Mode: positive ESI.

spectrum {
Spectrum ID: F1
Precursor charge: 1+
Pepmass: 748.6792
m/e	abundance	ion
713.642	100.0	C47H85O4+ (loss of H2O + NH3)
748.676	54.6	C47H90NO5+ (precursor)
449.397	12.0	C29H53O3+
339.288	11.7	C21H39O3+
731.652	11.1	C47H87O5+ (loss of NH3)
451.415	4.9	C29H55O3+
423.384	3.0
337.273	2.5
365.304	2.4
}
C47H90NO5+; most likely C47H86O5 as [M+NH4]+. No structure assigned. Class: Glycerolipids. It comes off at 562 s.

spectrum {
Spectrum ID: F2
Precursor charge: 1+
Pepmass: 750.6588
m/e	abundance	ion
750.658	100.0	C46H88NO6+ (precursor)
479.408	24.6	C30H55O4+
451.377	13.6	C28H51O4+
522.522	11.6	C34H68NO2+
507.439	11.5	C32H59O4+
575.503	6.4	C37H67O4+
535.470	5.6	C34H63O4+
732.721	5.5
493.422	5.1	C31H57O4+
477.391	5.0	C30H53O4+
519.441	4.8	C33H59O4+
563.505	4.7	C36H67O4+
540.531	4.5	C34H70NO3+
547.470	4.5	C35H63O4+
453.394	4.2	C28H53O4+
521.454	3.9	C33H61O4+
465.392	3.9	C29H53O4+
549.489	3.7	C35H65O4+
88.113	3.5
505.423	3.4	C32H57O4+
577.519	3.0	C37H69O4+
533.453	2.9	C34H61O4+
715.648	2.8	C46H85NO4+•
603.526	2.8
491.408	2.8	C31H55O4+
494.491	2.6	C32H64NO2+
481.423	2.5	C30H57O4+
561.492	1.8
}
Composition C46H88NO6+; not identified further. Class: Glycerolipids. It comes off at 565 s.

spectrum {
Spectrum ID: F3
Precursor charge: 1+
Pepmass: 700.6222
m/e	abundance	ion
700.621	100.0	C45H82NO4+ (precursor)
383.329	56.9	C27H43O+
365.318	28.5	C27H41+
401.340	22.7	C27H45O2+
665.591	5.3
683.596	4.4	C45H79O4+ (loss of NH3)
355.336	2.6	C26H43+
257.191	1.5
325.289	1.4
253.198	1.1
}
C45H82NO4+; most likely C45H78O4 as [M+NH4]+. No structure assigned. Class: Steroids and steroid derivatives. It comes off at 568 s.

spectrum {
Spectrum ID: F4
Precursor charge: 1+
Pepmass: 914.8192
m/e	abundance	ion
615.496	100.0	C39H67O5+
591.496	89.2	C37H67O5+
879.740	84.8
897.750	80.0
603.533	66.3	C39H71O4+
627.531	30.3	C41H71O4+
575.502	17.6	C37H67O4+
577.517	16.1	C37H69O4+
601.514	15.6	C39H69O4+
617.514	13.8	C39H69O5+
597.486	13.4
339.287	9.4	C21H39O3+
643.519	9.3
573.482	9.0
629.543	8.1
589.478	7.8	C37H65O5+
259.205	6.7	C18H27O+
641.512	6.3
599.504	5.2	C39H67O4+
277.214	5.0	C18H29O2+
563.468	4.6	C35H63O5+
289.251	3.6
623.500	3.5
619.528	3.3
625.521	2.6
327.252	2.6
271.241	2.0
}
Lipid: TG 55:4 (C58H104O6, [M+NH4]+). It comes off at 569 s.

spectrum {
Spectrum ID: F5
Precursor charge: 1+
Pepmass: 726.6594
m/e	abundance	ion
726.661	100.0	C44H88NO6+ (precursor)
453.392	30.0	C28H53O4+
481.423	25.5	C30H57O4+
691.647	24.6
523.472	15.1	C33H63O4+
509.455	14.7	C32H61O4+
495.440	10.5	C31H59O4+
467.409	9.2	C29H55O4+
537.484	8.4	C34H65O4+
551.505	5.8	C35H67O4+
439.378	2.2	C27H51O4+
340.290	2.0
427.402	1.9
426.398	1.7
314.273	1.6
425.398	1.6	C27H53O3+
452.419	1.5
313.276	1.2
666.582	1.2
315.277	1.1
709.648	1.1
425.365	1.0
339.296	1.0
690.671	0.8
451.405	0.8
565.512	0.8
666.611	0.8
211.208	0.8
}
Composition C44H88NO6+; not identified further. It comes off at 576 s.

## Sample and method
Species: Homo sapiens
Study design: Lipidomics of HuH-7_Lok liver cells with stable overexpression of NAFLD-associated genes (TM6SF2 wild type and E167K variant) or antisense knockdown, grown in delipidated serum medium and loaded with oleic acid. The design compares variant and wild-type overexpression with vector controls, and knockdown with scrambled controls.
This injection: time: 24 hours; method: positive mode QTOF; treatment: BSA-oleic acid; dose: 200 uM; material: cells; medium: delipidated serum DMEM; strain: HuH-7_Lok; genotype: scrambled control
Dataset: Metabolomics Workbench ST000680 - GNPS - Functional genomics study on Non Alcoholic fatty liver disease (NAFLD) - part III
